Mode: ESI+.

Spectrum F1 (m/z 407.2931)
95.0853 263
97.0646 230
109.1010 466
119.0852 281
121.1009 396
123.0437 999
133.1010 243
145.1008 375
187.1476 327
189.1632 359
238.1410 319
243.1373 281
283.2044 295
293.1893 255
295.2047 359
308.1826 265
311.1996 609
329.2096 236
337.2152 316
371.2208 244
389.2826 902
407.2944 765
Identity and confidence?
Tentative composition C28H39O2+. Estimated probability 0.77. Eluted at 294 s.
Peaks: m/z 407.2944 precursor; m/z 389.2826 C28H37O+; m/z 337.2152 C23H29O2+; m/z 311.1996 C21H27O2+; m/z 295.2047 C21H27O+; m/z 293.1893 C21H25O+; m/z 283.2044 C20H27O+; m/z 243.1373 C16H19O2+; m/z 189.1632 C14H21+; m/z 187.1476 C14H19+; m/z 145.1008 C11H13+; m/z 133.1010 C10H13+; m/z 123.0437 C7H7O2+; m/z 119.0852 C9H11+; m/z 109.1010 C8H13+; m/z 97.0646 C6H9O+; m/z 95.0853 C7H11+

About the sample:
Organism: Alternaria
MS platform: Q Exactive
Method: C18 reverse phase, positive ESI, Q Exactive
Material: fungal culture extract
Time: 3 weeks
Extract: ethyl acetate
Dataset: Chemical and Genetic Fungal Diversity
Accession: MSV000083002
